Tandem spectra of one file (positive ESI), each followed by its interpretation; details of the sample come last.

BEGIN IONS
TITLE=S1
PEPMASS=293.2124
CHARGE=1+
105.0706 100 C8H9+ loss of C10H20O3
93.0708 99 C7H9+
131.0863 90 C10H11+ loss of C8H18O3
81.0709 88 C6H9+
119.0864 79 C9H11+ loss of C9H18O3
91.0554 78 C7H7+
145.1021 75 C11H13+ loss of C7H16O3
133.1023 73 C10H13+ loss of C8H16O3
275.2017 73 C18H27O2+ loss of H2O
107.0863 72 C8H11+ loss of C10H18O3
95.0864 71 C7H11+ loss of C11H18O3
79.0553 66 C6H7+
159.1178 65 C12H15+ loss of C6H14O3
117.0711 56 C9H9+ loss of C9H20O3
147.1179 54 C11H15+ loss of C7H14O3
121.1019 49 C9H13+ loss of C9H16O3
135.1176 49 C10H15+ loss of C8H14O3
107.0500 44 C7H7O+ loss of C11H22O2
149.0967 41 C10H13O+ loss of C8H16O2
81.0348 40 C5H5O+
163.1123 39 C11H15O+ loss of C7H14O2
123.0809 33
109.1018 29 C8H13+ loss of C10H16O3
121.0649 28 C8H9O+ loss of C10H20O2
95.0495 26 C6H7O+ loss of C12H22O2
109.0658 24 C7H9O+ loss of C11H20O2
135.0815 23 C9H11O+ loss of C9H18O2
173.1331 22 C13H17+ loss of C5H12O3
143.0864 21 C11H11+ loss of C7H18O3
67.0547 19 C5H7+
235.1713 19 C15H23O2+ loss of C3H6O
157.1021 18 C12H13+ loss of C6H16O3
293.2119 18 C18H29O3+ precursor
147.0807 17 C10H11O+ loss of C8H18O2
149.1343 17 C11H17+ loss of C7H12O3
161.1342 16 C12H17+ loss of C6H12O3
END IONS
Ion formula C18H29O3+; adduct and structure open. tR 4.2 min.

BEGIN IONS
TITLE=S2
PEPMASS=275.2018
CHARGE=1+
105.0709 100 C8H9+ loss of C10H18O2
147.1182 84 C11H15+ loss of C7H12O2
133.1022 75 C10H13+ loss of C8H14O2
119.0861 69 C9H11+ loss of C9H16O2
145.1023 49 C11H13+ loss of C7H14O2
275.2018 47 C18H27O2+ precursor
131.0864 45 C10H11+ loss of C8H16O2
91.0551 38 C7H7+ loss of C11H20O2
161.1327 25
117.0709 18 C9H9+ loss of C9H18O2
121.1023 17 C9H13+ loss of C9H14O2
95.0862 16 C7H11+ loss of C11H16O2
81.0713 16 C6H9+ loss of C12H18O2
93.0707 16 C7H9+ loss of C11H18O2
107.0867 14 C8H11+ loss of C10H16O2
143.0859 14 C11H11+ loss of C7H16O2
159.1182 14 C12H15+ loss of C6H12O2
79.0546 13 C6H7+ loss of C12H20O2
203.1813 12 C15H23+ loss of C3H4O2
257.1914 10 C18H25O+ loss of H2O
106.0733 10
157.1025 10 C12H13+ loss of C6H14O2
135.1185 10 C10H15+ loss of C8H12O2
199.1490 10 C15H19+ loss of C3H8O2
148.1215 9
173.1329 9 C13H17+ loss of C5H10O2
134.1051 9
129.0697 9
149.0968 8 C10H13O+ loss of C8H14O
121.0657 8 C8H9O+ loss of C10H18O
146.1074 8
161.0962 7
160.1233 7
107.0497 6 C7H7O+ loss of C11H20O
109.0668 6
120.0908 6
END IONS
Ion formula C18H27O2+; adduct and structure open. Likely class: Fatty Acyls. Possibly formed in the source. tR 4.2 min.

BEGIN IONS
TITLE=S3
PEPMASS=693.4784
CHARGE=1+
293.2124 100 C18H29O3+
275.2021 96 C18H27O2+
99.0816 45 C6H11O+
291.1970 21 C18H27O3+
294.2162 19
273.1865 19 C18H25O2+
276.2051 18
257.1914 17 C18H25O+
235.1702 15 C15H23O2+
311.2227 12 C18H31O4+
195.1395 11 C12H19O2+
81.0709 11 C6H9+
115.0769 9 C6H11O2+
145.1022 6 C11H13+
223.1331 6
239.1809 5 C18H23+
213.1490 5 C12H21O3+
159.1182 5 C12H15+
171.1035 5 C9H15O3+
147.1182 5 C11H15+
292.2006 4
133.1027 4 C10H13+
274.1905 4
258.1931 4
249.1854 4
309.2082 4
149.0982 4
237.1845 4
255.1786 3
125.0968 3
131.0869 3
161.0965 3
263.2023 3
163.1125 3
97.0658 3
312.2252 3
END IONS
Ion formula C36H69O12+; adduct and structure open. tR 4.2 min.
Chance of each structure for C18H34O6 [2M+H]+: 0.20 Phloionic acid, O=C(O)CCCCCCCC(O)C(O)CCCCCCCC(=O)O; 0.80 something else

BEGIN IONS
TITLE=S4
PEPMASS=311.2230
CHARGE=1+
105.0708 100 C8H9+
145.1024 93 C11H13+ loss of C7H18O4
107.0864 85 C8H11+
133.1021 83 C10H13+ loss of C8H18O4
119.0865 79 C9H11+ loss of C9H20O4
131.0862 79 C10H11+ loss of C8H20O4
147.1174 71 C11H15+ loss of C7H16O4
93.0708 69 C7H9+
275.2014 66 C18H27O2+ loss of 2 H2O
159.1172 61 C12H15+ loss of C6H16O4
81.0710 59 C6H9+
121.1018 46 C9H13+ loss of C9H18O4
91.0553 44 C7H7+
199.1494 42 C15H19+ loss of C3H12O4
95.0866 40 C7H11+
157.1026 39 C12H13+ loss of C6H18O4
79.0554 38 C6H7+
117.0705 34 C9H9+ loss of C9H22O4
235.1705 33 C15H23O2+ loss of C3H8O2
135.1182 31 C10H15+ loss of C8H16O4
143.0867 28 C11H11+ loss of C7H20O4
173.1335 26
171.1151 26
161.1340 23 C12H17+ loss of C6H14O4
149.0970 23 C10H13O+ loss of C8H18O3
129.0701 23 C10H9+ loss of C8H22O4
109.1025 20 C8H13+
161.0973 19 C11H13O+ loss of C7H18O3
183.1176 18
121.0650 16 C8H9O+ loss of C10H22O3
217.1598 16 C15H21O+ loss of C3H10O3
257.1910 16 C18H25O+ loss of 3 H2O
109.0661 15 C7H9O+
123.0814 15
149.1325 15
175.1489 14 C13H19+ loss of C5H12O4
END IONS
Ion formula C18H31O4+; adduct and structure open. tR 4.2 min.

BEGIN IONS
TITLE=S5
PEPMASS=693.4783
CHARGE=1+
293.2122 100 C18H29O3+
275.2024 96 C18H27O2+
99.0806 52 C6H11O+
294.2157 29
311.2218 20
273.1864 17 C18H25O2+
367.2101 17 C27H27O+
235.1711 14 C15H23O2+
276.2053 12
291.1959 12
257.1906 12 C18H25O+
81.0708 11 C6H9+
171.1027 10 C9H15O3+
369.2218 9
195.1357 6
233.1538 6
309.2078 6 C18H29O4+
145.1007 6
383.2045 6
161.1328 6 C12H17+
239.1788 6
147.1197 5
159.1195 5
161.0958 5
221.1513 5
135.1172 5 C10H15+
149.0979 5 C10H13O+
131.0879 4
173.1185 4 C9H17O3+
149.1326 4
237.1568 4
691.3170 4
249.1825 4
277.2174 4
351.1426 4
163.1125 4
END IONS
Ion formula C36H69O12+; adduct and structure open. tR 4.2 min.
Chance of each structure for C18H34O6 [2M+H]+: 0.20 Phloionic acid, O=C(O)CCCCCCCC(O)C(O)CCCCCCCC(=O)O; 0.80 something else

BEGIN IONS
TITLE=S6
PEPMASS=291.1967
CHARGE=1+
159.1177 100 C12H15+ loss of C6H12O3
145.1017 93 C11H13+ loss of C7H14O3
105.0708 90 C8H9+ loss of C10H18O3
131.0863 73 C10H11+ loss of C8H16O3
91.0551 73 C7H7+
117.0710 72 C9H9+ loss of C9H18O3
133.1016 70 C10H13+ loss of C8H14O3
147.1185 49 C11H15+ loss of C7H12O3
93.0709 48 C7H9+ loss of C11H18O3
119.0869 44 C9H11+ loss of C9H16O3
95.0860 42 C7H11+ loss of C11H16O3
107.0865 41 C8H11+ loss of C10H16O3
79.0554 40 C6H7+
173.1335 39 C13H17+ loss of C5H10O3
157.1020 38 C12H13+ loss of C6H14O3
129.0707 35 C10H9+ loss of C8H18O3
291.1959 30 C18H27O3+ precursor
81.0712 29 C6H9+
123.0813 28
171.1194 27
161.1330 26 C12H17+ loss of C6H10O3
143.0866 24 C11H11+ loss of C7H16O3
130.0793 24 C10H10+•
107.0496 23 C7H7O+ loss of C11H20O2
163.1117 23
273.1848 23
121.1031 22 C9H13+ loss of C9H14O3
213.1661 22 C16H21+ loss of C2H6O3
95.0509 21 C6H7O+ loss of C12H20O2
135.1174 18 C10H15+ loss of C8H12O3
185.1335 18 C14H17+ loss of C4H10O3
160.1200 16
109.0657 15 C7H9O+ loss of C11H18O2
135.0818 15 C9H11O+ loss of C9H16O2
149.0981 15 C10H13O+ loss of C8H14O2
229.1942 15
END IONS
Ion formula C18H27O3+; adduct and structure open. tR 4.2 min.
Chance of each structure for C18H26O3 [M+H]+: 0.05 Ecklonialactone A, CCC1OC(=O)CCCCC=CCC=CC2C1CC1OC12; 0.04 CC=CC1CC2OC2C1C=CCC=CCCCCC(=O)O; 0.03 CCC1OC2C3CC1C2C=CCC=CCCCCC(=O)O3; 0.88 something else

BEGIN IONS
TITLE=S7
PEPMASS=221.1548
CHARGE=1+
119.0875 100 C9H11+ loss of C5H10O2
105.0712 89 C8H9+ loss of C6H12O2
161.1339 53 C12H17+ loss of C2H4O2
133.1018 46 C10H13+ loss of C4H8O2
91.0550 33 C7H7+ loss of C7H14O2
93.0716 31 C7H9+ loss of C7H12O2
107.0874 31 C8H11+ loss of C6H10O2
79.0556 29 C6H7+ loss of C8H14O2
131.0866 29 C10H11+ loss of C4H10O2
81.0711 27 C6H9+ loss of C8H12O2
162.1362 21
95.0863 21 C7H11+ loss of C7H10O2
159.1179 15 C12H15+ loss of C2H6O2
117.0715 12 C9H9+ loss of C5H12O2
105.0461 10
103.0566 9
173.1330 9 C13H17+ loss of CH4O2
107.0496 8 C7H7O+ loss of C7H14O
77.0405 8
95.0488 8
175.1491 8 C13H19+ loss of CH2O2
143.0819 8
157.1014 8
147.1184 7 C11H15+ loss of C3H6O2
209.0141 6
145.1023 6 C11H13+ loss of C3H8O2
109.0684 6
134.1076 6
151.1121 5 C10H15O+ loss of C4H6O
129.0714 5
144.0908 5
121.0647 5
135.0797 5
END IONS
Ion formula C14H21O2+; adduct and structure open. tR 4.3 min.

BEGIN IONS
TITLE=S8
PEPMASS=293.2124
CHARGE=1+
105.0715 100 C8H9+ loss of C10H20O3
91.0557 82 C7H7+
133.1022 75 C10H13+ loss of C8H16O3
131.0864 72 C10H11+ loss of C8H18O3
119.0865 67 C9H11+ loss of C9H18O3
93.0706 65 C7H9+
275.2020 64 C18H27O2+ loss of H2O
145.1023 64 C11H13+ loss of C7H16O3
159.1175 53 C12H15+ loss of C6H14O3
121.1019 51 C9H13+ loss of C9H16O3
81.0704 49 C6H9+
95.0860 48 C7H11+ loss of C11H18O3
79.0555 46 C6H7+
149.0976 45 C10H13O+ loss of C8H16O2
147.1173 45 C11H15+ loss of C7H14O3
163.1121 44 C11H15O+ loss of C7H14O2
107.0867 42 C8H11+ loss of C10H18O3
107.0505 41 C7H7O+ loss of C11H22O2
135.1181 38 C10H15+ loss of C8H14O3
143.0859 37 C11H11+ loss of C7H18O3
95.0503 36 C6H7O+ loss of C12H22O2
123.0816 34
117.0707 33 C9H9+ loss of C9H20O3
81.0345 31 C5H5O+
121.0655 27 C8H9O+ loss of C10H20O2
67.0555 25 C5H7+
109.0659 24 C7H9O+ loss of C11H20O2
173.1331 24 C13H17+ loss of C5H12O3
171.1173 24
145.0659 24 C10H9O+ loss of C8H20O2
157.1028 21 C12H13+ loss of C6H16O3
293.2121 21 C18H29O3+ precursor
161.0971 19 C11H13O+ loss of C7H16O2
147.0814 19 C10H11O+ loss of C8H18O2
129.0701 19 C10H9+ loss of C8H20O3
97.0661 18 C6H9O+ loss of C12H20O2
END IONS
Ion formula C18H29O3+; adduct and structure open. tR 4.3 min.

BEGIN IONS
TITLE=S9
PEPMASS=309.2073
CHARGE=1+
81.0706 100 C6H9+
93.0708 73 C7H9+
107.0863 71 C8H11+
119.0860 67 C9H11+ loss of C9H18O4
105.0714 62 C8H9+
133.1023 52 C10H13+ loss of C8H16O4
145.1025 50 C11H13+ loss of C7H16O4
131.0860 50 C10H11+ loss of C8H18O4
185.1334 46
95.0873 46 C7H11+
147.1176 46 C11H15+ loss of C7H14O4
91.0560 43
159.1179 42 C12H15+ loss of C6H14O4
275.2008 41
99.0821 39 C6H11O+
121.1023 37 C9H13+ loss of C9H16O4
79.0554 35 C6H7+
221.1562 32 C14H21O2+ loss of C4H8O2
157.1017 26 C12H13+ loss of C6H16O4
117.0719 26
163.1128 25 C11H15O+ loss of C7H14O3
109.1022 25 C8H13+
161.1340 25 C12H17+ loss of C6H12O4
203.1434 24
129.0705 23 C10H9+ loss of C8H20O4
149.0972 21 C10H13O+ loss of C8H16O3
175.1500 21 C13H19+ loss of C5H10O4
109.0648 21 C7H9O+
143.0866 19 C11H11+ loss of C7H18O4
173.1343 19 C13H17+ loss of C5H12O4
177.1278 18 C12H17O+ loss of C6H12O3
171.1181 16
135.1174 15 C10H15+ loss of C8H14O4
123.0836 15
183.1176 14
135.0818 13 C9H11O+ loss of C9H18O3
END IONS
Ion formula C18H29O4+; adduct and structure open. tR 4.3 min.

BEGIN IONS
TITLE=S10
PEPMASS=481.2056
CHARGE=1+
481.2048 100 C22H34NaO10+ precursor
437.2154 95 C21H34NaO8+ loss of CO2
395.2048 44 C19H32NaO7+ loss of C3H2O3
233.1530 24 C13H22NaO2+
438.2199 20
152.0569 19
396.2121 16
271.0433 12 C9H12NaO8+
279.1583 12 C14H24NaO4+
377.1988 7
227.0532 6 C8H12NaO6+
419.2111 6
275.1588 6
177.0542 5 C8H10NaO3+
442.2479 4
465.3055 4
478.2659 4
135.1190 4
326.1778 3
153.0224 3
237.1131 3
170.0928 3
325.1670 3
147.1183 3
135.0303 3
153.0657 3
280.1586 3
332.2274 3
178.0627 3
137.0567 2
275.2046 2
179.1090 2
387.2011 2
END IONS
Likely formula C22H34O10 ([M+Na]+, ion C22H34NaO10+). tR 4.4 min.

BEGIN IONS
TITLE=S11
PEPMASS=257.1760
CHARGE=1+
105.0708 100 C8H9+ loss of C6H16O4
119.0863 97 C9H11+ loss of C5H14O4
91.0548 61 C7H7+ loss of C7H18O4
161.1328 60 C12H17+ loss of C2H8O4
93.0711 45 C7H9+ loss of C7H16O4
133.1021 45 C10H13+ loss of C4H12O4
95.0863 36 C7H11+ loss of C7H14O4
79.0559 33 C6H7+ loss of C8H18O4
159.1163 31
147.0813 31
131.0023 23
123.0809 22
107.0862 21 C8H11+ loss of C6H14O4
117.0709 20 C9H9+ loss of C5H16O4
81.0714 17 C6H9+ loss of C8H16O4
131.0848 17
109.1025 17 C8H13+ loss of C6H12O4
129.0700 17 C10H9+ loss of C4H16O4
135.1170 17 C10H15+ loss of C4H10O4
120.0903 15
111.0458 14 C6H7O2+ loss of C8H18O2
83.0507 14 C5H7O+ loss of C9H18O3
97.0651 13 C6H9O+ loss of C8H16O3
149.0154 12
179.1083 12 C11H15O2+ loss of C3H10O2
128.0619 12
147.1165 11
135.0811 10 C9H11O+ loss of C5H14O3
175.1467 10
137.0965 8 C9H13O+ loss of C5H12O3
109.0667 8
157.1000 8
179.1454 7 C12H19O+ loss of C2H6O3
161.0962 7
143.0840 7
133.0648 7
END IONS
Likely formula C14H24O4 ([M+H]+, ion C14H25O4+). tR 4.5 min.

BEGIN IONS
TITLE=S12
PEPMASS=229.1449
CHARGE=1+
105.0706 100 C8H9+ loss of C4H12O4
91.0551 95 C7H7+ loss of C5H14O4
133.1021 72 C10H13+ loss of C2H8O4
131.0866 63 C10H11+ loss of C2H10O4
119.0866 53 C9H11+ loss of C3H10O4
129.0704 48 C10H9+ loss of C2H12O4
79.0555 43 C6H7+ loss of C6H14O4
93.0711 42 C7H9+ loss of C5H12O4
149.0967 39 C10H13O+ loss of C2H8O3
147.1184 34 C11H15+ loss of CH6O4
81.0711 29 C6H9+ loss of C6H12O4
95.0867 29 C7H11+ loss of C5H10O4
107.0863 27 C8H11+ loss of C4H10O4
157.1019 26
121.1017 22 C9H13+ loss of C3H8O4
142.0776 20
175.1121 19 C12H15O+ loss of 3 H2O
107.0503 15 C7H7O+ loss of C5H14O3
95.0497 13 C6H7O+ loss of C6H14O3
117.0700 12 C9H9+ loss of C3H12O4
147.0816 12 C10H11O+ loss of C2H10O3
67.0554 12
116.0620 11 C9H8+•
97.0655 11 C6H9O+ loss of C6H12O3
145.1018 10 C11H13+ loss of CH8O4
137.0966 10 C9H13O+ loss of C3H8O3
134.1054 10
130.0752 9
133.0657 9
83.0500 9 C5H7O+ loss of C7H14O3
128.0622 8
109.0651 8 C7H9O+ loss of C5H12O3
115.0546 7 C9H7+ loss of C3H14O4
123.0809 7
103.0548 6 C8H7+ loss of C4H14O4
109.1030 6 C8H13+ loss of C4H8O4
END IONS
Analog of 12-hydroxyjasmonic acid (O=C(O)CC1CCC(=O)C1CC=CCCO); mass difference +2.0157, +H2. Likely C12H20O4, observed as [M+H]+. The link is tentative. tR 4.5 min.

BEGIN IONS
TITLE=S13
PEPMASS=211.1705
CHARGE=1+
109.1022 100 C8H13+ loss of C5H10O2
95.0864 41 C7H11+ loss of C6H12O2
123.0814 41
135.1178 39 C10H15+ loss of C3H8O2
107.0865 38 C8H11+ loss of C5H12O2
105.0705 37 C8H9+ loss of C5H14O2
91.0553 31 C7H7+ loss of C6H16O2
81.0710 30 C6H9+ loss of C7H14O2
151.1126 30 C10H15O+ loss of C3H8O
133.1021 29 C10H13+ loss of C3H10O2
109.0657 27 C7H9O+ loss of C6H14O
119.0864 25
67.0551 22 C5H7+ loss of C8H16O2
79.0555 21 C6H7+ loss of C7H16O2
137.0971 20 C9H13O+ loss of C4H10O
93.0711 18 C7H9+ loss of C6H14O2
121.1023 16 C9H13+ loss of C4H10O2
123.1182 10 C9H15+ loss of C4H8O2
131.0858 9 C10H11+ loss of C3H12O2
151.1505 9
110.1059 8
95.0502 8 C6H7O+ loss of C7H16O
135.0816 7
121.0652 7
111.0807 6 C7H11O+ loss of C6H12O
83.0505 6 C5H7O+ loss of C8H16O
122.0732 6
120.0933 6
103.0555 5 C8H7+ loss of C5H16O2
83.0862 5 C6H11+ loss of C7H12O2
149.1341 5 C11H17+ loss of C2H6O2
193.1600 5 C13H21O+ loss of H2O
118.0783 4
117.0695 4
175.1506 4
145.1039 4
END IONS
Ion formula C13H23O2+; adduct and structure open. tR 4.6 min.

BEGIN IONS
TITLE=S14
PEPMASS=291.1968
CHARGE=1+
105.0708 100 C8H9+ loss of C10H18O3
131.0865 71 C10H11+ loss of C8H16O3
145.1021 68 C11H13+ loss of C7H14O3
91.0552 63 C7H7+
117.0705 51 C9H9+ loss of C9H18O3
133.1018 41 C10H13+ loss of C8H14O3
119.0862 38 C9H11+ loss of C9H16O3
130.0787 28 C10H10+•
159.1178 24 C12H15+ loss of C6H12O3
129.0698 22
79.0556 21 C6H7+
143.0862 16 C11H11+ loss of C7H16O3
147.1171 15 C11H15+ loss of C7H12O3
93.0712 14 C7H9+ loss of C11H18O3
157.1019 14 C12H13+ loss of C6H14O3
81.0709 14 C6H9+
146.1066 10
121.1012 10 C9H13+ loss of C9H14O3
144.0926 9
171.1167 9
107.0867 9 C8H11+ loss of C10H16O3
173.1337 9 C13H17+ loss of C5H10O3
106.0734 9
128.0632 8
115.0550 7 C9H7+ loss of C9H20O3
116.0626 7
95.0866 7 C7H11+ loss of C11H16O3
132.0920 6
134.1061 6
172.1212 6
142.0780 6
185.1345 5 C14H17+ loss of C4H10O3
123.0796 5
97.0637 5
231.1750 5 C16H23O+ loss of C2H4O2
213.1633 4
END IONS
Ion formula C18H27O3+; adduct and structure open. tR 4.7 min.

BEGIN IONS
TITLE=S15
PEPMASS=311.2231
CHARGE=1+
133.1019 100 C10H13+ loss of C8H18O4
135.1179 93 C10H15+ loss of C8H16O4
119.0861 88 C9H11+ loss of C9H20O4
95.0868 79 C7H11+
107.0864 78 C8H11+
121.1021 76 C9H13+ loss of C9H18O4
105.0708 73 C8H9+
93.0710 73 C7H9+
145.1023 70 C11H13+ loss of C7H18O4
131.0869 67 C10H11+ loss of C8H20O4
147.1177 66 C11H15+ loss of C7H16O4
159.1173 52 C12H15+ loss of C6H16O4
91.0549 50 C7H7+
109.1016 46 C8H13+
215.1807 44 C16H23+ loss of C2H8O4
81.0707 42 C6H9+
175.1490 40 C13H19+ loss of C5H12O4
79.0549 36 C6H7+
157.1027 33 C12H13+ loss of C6H18O4
161.1337 32 C12H17+ loss of C6H14O4
173.1338 28
199.1489 26 C15H19+ loss of C3H12O4
275.2010 25 C18H27O2+ loss of 2 H2O
149.0959 24
135.0814 24 C9H11O+ loss of C9H20O3
149.1333 21 C11H17+ loss of C7H14O4
171.1177 21 C13H15+ loss of C5H16O4
161.0979 20 C11H13O+ loss of C7H18O3
123.0816 20
117.0708 19 C9H9+ loss of C9H22O4
123.1181 19 C9H15+ loss of C9H16O4
137.0962 18 C9H13O+ loss of C9H18O3
143.0857 17
233.1925 16 C16H25O+ loss of C2H6O3
111.0818 16 C7H11O+
163.1135 16 C11H15O+ loss of C7H16O3
END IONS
Likely formula C18H30O4 ([M+H]+, ion C18H31O4+). tR 4.8 min.

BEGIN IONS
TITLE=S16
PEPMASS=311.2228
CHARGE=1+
107.0865 100 C8H11+
119.0868 94 C9H11+ loss of C9H20O4
133.1021 85 C10H13+ loss of C8H18O4
93.0710 83 C7H9+
131.0869 78 C10H11+ loss of C8H20O4
105.0709 73 C8H9+
95.0868 66 C7H11+
91.0555 62 C7H7+
121.1019 60 C9H13+ loss of C9H18O4
147.1174 58 C11H15+ loss of C7H16O4
145.1016 58 C11H13+ loss of C7H18O4
159.1176 57 C12H15+ loss of C6H16O4
135.1171 52 C10H15+ loss of C8H16O4
81.0713 51 C6H9+
123.0814 45
109.1027 43 C8H13+
79.0556 39 C6H7+
161.1339 32 C12H17+ loss of C6H14O4
157.1016 31 C12H13+ loss of C6H18O4
175.1500 31 C13H19+ loss of C5H12O4
173.1328 31
117.0704 29 C9H9+ loss of C9H22O4
149.0976 23 C10H13O+ loss of C8H18O3
215.1811 22 C16H23+ loss of C2H8O4
107.0500 21 C7H7O+
275.2027 21 C18H27O2+ loss of 2 H2O
137.0959 19
135.0810 19 C9H11O+ loss of C9H20O3
67.0547 17 C5H7+
83.0870 17 C6H11+
129.0693 16
199.1516 15
251.1992 15
143.0859 15 C11H11+ loss of C7H20O4
111.0820 14 C7H11O+
109.0642 13
END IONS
Likely formula C18H30O4 ([M+H]+, ion C18H31O4+). tR 4.8 min.

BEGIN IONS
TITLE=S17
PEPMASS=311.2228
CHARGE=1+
107.0866 100 C8H11+
123.0810 87
105.0704 86 C8H9+
131.0861 70 C10H11+ loss of C8H20O4
133.1020 69 C10H13+ loss of C8H18O4
145.1019 69 C11H13+ loss of C7H18O4
93.0705 67 C7H9+
95.0867 61 C7H11+
91.0548 57 C7H7+
159.1188 53 C12H15+ loss of C6H16O4
79.0552 50 C6H7+
121.1023 48 C9H13+ loss of C9H18O4
147.1181 46 C11H15+ loss of C7H16O4
119.0872 43 C9H11+ loss of C9H20O4
81.0708 35 C6H9+
173.1341 34
135.1175 33 C10H15+ loss of C8H16O4
171.1167 31
117.0718 30 C9H9+ loss of C9H22O4
135.0806 28 C9H11O+ loss of C9H20O3
175.1494 23 C13H19+ loss of C5H12O4
109.1021 21 C8H13+
149.0988 20
149.1337 17 C11H17+ loss of C7H14O4
161.0949 16
137.0958 15
108.0891 15
151.1122 14 C10H15O+ loss of C8H16O3
179.1075 13 C11H15O2+ loss of C7H16O2
161.1339 13 C12H17+ loss of C6H14O4
157.1023 13 C12H13+ loss of C6H18O4
143.0886 13
95.0479 13
151.0753 13
163.1138 12 C11H15O+ loss of C7H16O3
173.0985 12
END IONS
Likely formula C18H30O4 ([M+H]+, ion C18H31O4+). tR 4.8 min.

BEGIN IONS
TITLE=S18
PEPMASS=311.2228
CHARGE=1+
105.0707 100 C8H9+
161.1334 97 C12H17+ loss of C6H14O4
119.0863 95 C9H11+ loss of C9H20O4
133.1024 89 C10H13+ loss of C8H18O4
93.0714 71 C7H9+
135.1176 68 C10H15+ loss of C8H16O4
159.1181 67 C12H15+ loss of C6H16O4
147.1175 67 C11H15+ loss of C7H16O4
131.0867 66 C10H11+ loss of C8H20O4
145.1019 61 C11H13+ loss of C7H18O4
107.0867 60 C8H11+
95.0868 60 C7H11+
91.0549 55 C7H7+
185.1334 48
121.1022 48 C9H13+ loss of C9H18O4
173.1335 40
81.0707 40 C6H9+
79.0546 39 C6H7+
215.1807 36 C16H23+ loss of C2H8O4
175.1492 35 C13H19+ loss of C5H12O4
109.1014 29 C8H13+
149.1334 28 C11H17+ loss of C7H14O4
143.0861 23 C11H11+ loss of C7H20O4
123.0815 23
117.0706 22 C9H9+ loss of C9H22O4
157.1022 20 C12H13+ loss of C6H18O4
129.0692 19
183.1176 18
134.1065 17
147.0806 17 C10H11O+ loss of C8H20O3
161.0970 16 C11H13O+ loss of C7H18O3
137.0974 15 C9H13O+ loss of C9H18O3
151.1126 14 C10H15O+ loss of C8H16O3
121.0644 14
187.1484 14
169.1009 14
END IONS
Likely formula C18H30O4 ([M+H]+, ion C18H31O4+). tR 4.8 min.

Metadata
Source given for the study: food metagenome
Mass spectrometer: maXis
Study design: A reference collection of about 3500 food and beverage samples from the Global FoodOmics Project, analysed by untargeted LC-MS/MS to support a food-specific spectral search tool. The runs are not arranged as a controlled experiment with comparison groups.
Material: food and beverage
Method: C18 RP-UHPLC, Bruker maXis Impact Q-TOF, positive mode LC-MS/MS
Extract: ethanol
Title: Global Foodomics dataset 3500
Tags: food
Repository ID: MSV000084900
